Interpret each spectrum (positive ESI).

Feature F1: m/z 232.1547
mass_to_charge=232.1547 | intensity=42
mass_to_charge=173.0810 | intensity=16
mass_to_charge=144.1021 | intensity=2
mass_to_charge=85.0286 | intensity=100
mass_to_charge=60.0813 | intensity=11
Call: CAR 4:0, C11H22NO4, [M]+ (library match). The spectrum gives chain length, not branching or attachment site. Compound class: acylcarnitine. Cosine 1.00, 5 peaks. RT = 0.7 min.
Peaks: 232.1547 precursor; 173.0810 C8H13O4+ (C3H9N lost); 144.1021 C7H14NO2+ (C4H8O2 lost); 85.0286 C4H5O2+; 60.0813 C3H10N+

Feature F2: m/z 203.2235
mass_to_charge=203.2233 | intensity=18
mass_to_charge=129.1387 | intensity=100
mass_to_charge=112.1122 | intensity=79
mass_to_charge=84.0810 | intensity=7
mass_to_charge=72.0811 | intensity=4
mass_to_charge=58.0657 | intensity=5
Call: Neutral formula C10H26N4 ([M+H]+); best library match Spermine, SMILES NCCCNCCCCNCCCN. Class: Organic nitrogen compounds > Organonitrogen compounds. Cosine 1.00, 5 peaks. RT = 1.0 min.
Peaks: 203.2233 precursor; 129.1387 C7H17N2+ (*CCCCNCCCN); 84.0810 C5H10N+; 72.0811 C4H10N+; 58.0657 C3H8N+

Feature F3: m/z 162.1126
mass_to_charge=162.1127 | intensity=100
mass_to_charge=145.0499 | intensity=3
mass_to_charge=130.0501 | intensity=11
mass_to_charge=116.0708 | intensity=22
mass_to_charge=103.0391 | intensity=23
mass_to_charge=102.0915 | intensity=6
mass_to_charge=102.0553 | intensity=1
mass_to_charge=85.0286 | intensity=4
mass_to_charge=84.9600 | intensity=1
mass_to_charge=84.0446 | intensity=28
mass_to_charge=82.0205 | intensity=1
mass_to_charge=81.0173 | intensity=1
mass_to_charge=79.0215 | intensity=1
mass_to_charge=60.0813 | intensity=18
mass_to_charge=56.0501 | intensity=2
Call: The ion is C7H16NO3+. Likely class: Organonitrogen compounds. RT = 0.9 min.
Peaks: 162.1127 precursor; 116.0708 C5H10NO2+ (C2H6O lost); 103.0391 C4H7O3+ (C3H9N lost); 102.0915 C5H12NO+ (C2H4O2 lost); 85.0286 C4H5O2+ (C3H11NO lost); 84.0446 C4H6NO+ (C3H10O2 lost); 60.0813 C3H10N+; 56.0501 C3H6N+

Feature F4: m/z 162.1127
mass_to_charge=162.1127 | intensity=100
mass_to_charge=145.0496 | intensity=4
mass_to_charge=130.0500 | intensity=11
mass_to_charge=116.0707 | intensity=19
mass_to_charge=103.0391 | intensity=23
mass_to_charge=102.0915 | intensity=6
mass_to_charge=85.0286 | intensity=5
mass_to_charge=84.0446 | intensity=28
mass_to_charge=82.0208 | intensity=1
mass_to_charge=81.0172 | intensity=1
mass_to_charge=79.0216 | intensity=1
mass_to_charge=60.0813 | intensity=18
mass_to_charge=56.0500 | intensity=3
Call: The ion is C7H16NO3+. Likely class: Organonitrogen compounds. RT = 0.8 min.
Peaks: 162.1127 precursor; 116.0707 C5H10NO2+ (C2H6O lost); 103.0391 C4H7O3+ (C3H9N lost); 102.0915 C5H12NO+ (C2H4O2 lost); 85.0286 C4H5O2+ (C3H11NO lost); 84.0446 C4H6NO+ (C3H10O2 lost); 60.0813 C3H10N+; 56.0500 C3H6N+

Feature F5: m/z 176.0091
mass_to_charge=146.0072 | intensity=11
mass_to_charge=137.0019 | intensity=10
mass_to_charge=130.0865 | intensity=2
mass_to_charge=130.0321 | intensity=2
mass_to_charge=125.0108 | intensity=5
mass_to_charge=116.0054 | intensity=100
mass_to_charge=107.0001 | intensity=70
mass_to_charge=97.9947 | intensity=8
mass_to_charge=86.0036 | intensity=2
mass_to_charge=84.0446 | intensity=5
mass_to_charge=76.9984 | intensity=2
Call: No confident match or formula. RT = 0.9 min

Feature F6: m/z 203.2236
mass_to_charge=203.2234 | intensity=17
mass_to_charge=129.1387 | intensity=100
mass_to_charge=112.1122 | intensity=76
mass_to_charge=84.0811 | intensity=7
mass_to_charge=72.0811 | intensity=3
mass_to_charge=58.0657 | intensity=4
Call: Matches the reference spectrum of Spermine. Formula C10H26N4, ion [M+H]+, structure NCCCNCCCCNCCCN. Isomers are not excluded. Compound class: Organic nitrogen compounds > Organonitrogen compounds. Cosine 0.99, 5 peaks. RT = 0.8 min.
Peaks: 203.2234 precursor; 129.1387 C7H17N2+ (*CCCCNCCCN); 84.0811 C5H10N+; 72.0811 C4H10N+; 58.0657 C3H8N+

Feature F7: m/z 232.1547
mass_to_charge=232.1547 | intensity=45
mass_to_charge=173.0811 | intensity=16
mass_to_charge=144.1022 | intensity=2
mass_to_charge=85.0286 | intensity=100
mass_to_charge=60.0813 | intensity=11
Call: C11H22NO4, seen as [M]+: CAR 4:0. (acylcarnitine). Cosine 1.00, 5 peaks. RT = 1.1 min.
Peaks: 232.1547 precursor; 173.0811 C8H13O4+ (C3H9N lost); 144.1022 C7H14NO2+ (C4H8O2 lost); 85.0286 C4H5O2+; 60.0813 C3H10N+

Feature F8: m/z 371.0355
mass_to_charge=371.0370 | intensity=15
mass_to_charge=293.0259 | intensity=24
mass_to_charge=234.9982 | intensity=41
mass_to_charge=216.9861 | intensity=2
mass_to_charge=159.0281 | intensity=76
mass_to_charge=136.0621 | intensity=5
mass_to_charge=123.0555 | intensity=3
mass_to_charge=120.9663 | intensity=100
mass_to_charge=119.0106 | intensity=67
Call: Level 2: Inosine-5'-monophosphate | C10H13N4O8P | [M+Na]+ | O=P(O)(O)OCC1OC(n2cnc3c(O)ncnc32)C(O)C1O. Belongs to Nucleosides, nucleotides, and analogues > Purine nucleotides. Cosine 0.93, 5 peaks. RT = 1.0 min.
Peaks: 371.0370 precursor; 119.0106 C5H4NaO2+

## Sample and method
Organism or sample type: Mus musculus
Mass spectrometer: Q Exactive
Preparation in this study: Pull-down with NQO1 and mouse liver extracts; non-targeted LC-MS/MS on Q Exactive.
Material: liver extract
Title: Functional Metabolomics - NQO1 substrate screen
Keywords: Functional Metabolomics, NQO1, Non-targeted LC-MS/MS, Pull-down
